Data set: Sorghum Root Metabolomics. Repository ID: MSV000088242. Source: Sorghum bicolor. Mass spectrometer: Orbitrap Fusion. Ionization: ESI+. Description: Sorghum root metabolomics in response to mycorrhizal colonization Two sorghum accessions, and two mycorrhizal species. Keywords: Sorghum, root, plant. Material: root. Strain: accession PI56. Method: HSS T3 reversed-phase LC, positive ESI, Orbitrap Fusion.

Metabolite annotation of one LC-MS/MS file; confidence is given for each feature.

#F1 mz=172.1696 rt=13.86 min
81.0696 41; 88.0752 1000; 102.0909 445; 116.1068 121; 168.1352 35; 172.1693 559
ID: Likely formula C10H21NO ([M+H]+, ion C10H22NO+).
Chance of each structure for C10H21NO [M+H]+: Decanamide, CCCCCCCCCC(N)=O 0.20 | other 0.80
Peak assignments: 81.0696 C6H9+ (loss of C4H13NO) | 88.0752 C4H10NO+ (loss of C6H12) | 102.0909 C5H12NO+ (loss of C5H10) | 116.1068 C6H14NO+ (loss of C4H8) | 172.1693 C10H22NO+ (precursor)

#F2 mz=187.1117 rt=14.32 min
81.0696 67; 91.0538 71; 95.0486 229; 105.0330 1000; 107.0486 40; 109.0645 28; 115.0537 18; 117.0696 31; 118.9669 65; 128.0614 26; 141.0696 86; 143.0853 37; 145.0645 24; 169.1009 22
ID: The ion is C13H15O+.
Peak assignments: 81.0696 C6H9+ | 91.0538 C7H7+ (loss of C6H8O) | 95.0486 C6H7O+ (loss of C7H8) | 105.0330 C7H5O+ (loss of C6H10) | 141.0696 C11H9+ (loss of C2H6O)

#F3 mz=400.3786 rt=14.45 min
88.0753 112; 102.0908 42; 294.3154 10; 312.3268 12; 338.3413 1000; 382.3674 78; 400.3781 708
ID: Likely formula C24H49NO3 ([M+H]+, ion C24H50NO3+).
Chance of each structure for C24H49NO3 [M+H]+: CCCCCCCCC=CCCCCCCCCN(CCO)CCOCCO 0.46 | other 0.54
Peak assignments: 88.0753 C4H10NO+ | 102.0908 C5H12NO+ | 338.3413 C22H44NO+ (loss of C2H6O2) | 382.3674 C24H48NO2+ (loss of H2O) | 400.3781 C24H50NO3+ (precursor)

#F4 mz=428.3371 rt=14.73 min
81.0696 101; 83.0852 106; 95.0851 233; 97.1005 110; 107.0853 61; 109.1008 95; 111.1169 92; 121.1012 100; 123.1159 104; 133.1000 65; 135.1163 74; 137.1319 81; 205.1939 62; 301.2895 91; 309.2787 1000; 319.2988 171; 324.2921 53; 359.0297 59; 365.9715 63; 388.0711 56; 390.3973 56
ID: The ion is C24H46NO5+.
Peak assignments: 81.0696 C6H9+ | 83.0852 C6H11+ | 95.0851 C7H11+ | 97.1005 C7H13+ | 107.0853 C8H11+ | 109.1008 C8H13+ | 111.1169 C8H15+ | 121.1012 C9H13+ | 123.1159 C9H15+ | 133.1000 C10H13+ | 135.1163 C10H15+ | 137.1319 C10H17+ | 205.1939 C15H25+ | 309.2787 C20H37O2+ | 319.2988 C22H39O+

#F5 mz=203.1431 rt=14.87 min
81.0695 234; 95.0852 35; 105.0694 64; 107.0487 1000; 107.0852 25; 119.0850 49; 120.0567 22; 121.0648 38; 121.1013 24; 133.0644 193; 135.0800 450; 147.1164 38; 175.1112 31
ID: The ion is C14H19O+.
Peak assignments: 81.0695 C6H9+ | 105.0694 C8H9+ (loss of C6H10O) | 107.0487 C7H7O+ (loss of C7H12) | 119.0850 C9H11+ (loss of C5H8O) | 133.0644 C9H9O+ (loss of C5H10) | 135.0800 C9H11O+ (loss of C5H8)

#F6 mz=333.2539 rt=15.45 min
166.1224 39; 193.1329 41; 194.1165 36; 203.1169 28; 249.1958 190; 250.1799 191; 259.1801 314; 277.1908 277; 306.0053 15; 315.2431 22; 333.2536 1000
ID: Likely formula C20H32N2O2 ([M+H]+, ion C20H33N2O2+).
Chance of each structure for C20H32N2O2 [M+H]+: CC(C)(C)C(=O)Nc1cc(NC(=O)C(C)(C)C)cc(C(C)(C)C)c1 (in silico) 0.20 | other 0.80
Peak assignments: 166.1224 C10H16NO+ | 193.1329 C11H17N2O+ | 194.1165 C11H16NO2+ | 203.1169 C12H15N2O+ | 249.1958 C15H25N2O+ (loss of C5H8O) | 250.1799 C15H24NO2+ (loss of C5H9N) | 259.1801 C16H23N2O+ (loss of C4H10O) | 277.1908 C16H25N2O2+ (loss of C4H8) | 333.2536 C20H33N2O2+ (precursor)

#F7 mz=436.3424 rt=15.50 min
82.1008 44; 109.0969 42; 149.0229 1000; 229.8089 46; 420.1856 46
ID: The ion is C26H46NO4+.
Peak assignments: 149.0229 C8H5O3+

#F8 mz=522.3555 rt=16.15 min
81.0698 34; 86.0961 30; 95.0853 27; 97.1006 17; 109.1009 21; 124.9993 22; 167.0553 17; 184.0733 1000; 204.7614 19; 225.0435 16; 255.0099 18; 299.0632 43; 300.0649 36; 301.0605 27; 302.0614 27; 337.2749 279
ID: The ion is C26H53NO7P+. Likely class: Glycerophospholipids.
Peak assignments: 184.0733 C5H15NO4P+ | 337.2749 C24H35N+•

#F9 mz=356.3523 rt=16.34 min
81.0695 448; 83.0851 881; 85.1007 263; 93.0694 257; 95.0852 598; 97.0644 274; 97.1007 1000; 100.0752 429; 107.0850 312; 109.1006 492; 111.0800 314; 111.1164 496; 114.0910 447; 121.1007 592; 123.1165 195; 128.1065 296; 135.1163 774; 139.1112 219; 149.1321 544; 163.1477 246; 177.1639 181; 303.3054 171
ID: Likely formula C22H45NO2 ([M+H]+, ion C22H46NO2+).
Peak assignments: 81.0695 C6H9+ | 83.0851 C6H11+ | 85.1007 C6H13+ | 93.0694 C7H9+ | 95.0852 C7H11+ | 97.0644 C6H9O+ | 97.1007 C7H13+ | 100.0752 C5H10NO+ | 107.0850 C8H11+ | 109.1006 C8H13+ | 111.0800 C7H11O+ | 111.1164 C8H15+ | 114.0910 C6H12NO+ | 121.1007 C9H13+ | 123.1165 C9H15+ | 128.1065 C7H14NO+ | 135.1163 C10H15+ | 139.1112 C9H15O+ | 149.1321 C11H17+ | 163.1477 C12H19+ | 177.1639 C13H21+

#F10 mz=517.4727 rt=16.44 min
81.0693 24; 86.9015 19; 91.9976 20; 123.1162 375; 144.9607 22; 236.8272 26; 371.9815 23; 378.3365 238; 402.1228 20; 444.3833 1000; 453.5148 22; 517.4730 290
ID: Formula only (level 4): C33H60N2O2, [M+H]+.
Peak assignments: 123.1162 C9H15+ | 378.3365 C24H44NO2+ | 444.3833 C29H50NO2+ (loss of C4H11N) | 517.4730 C33H61N2O2+ (precursor)
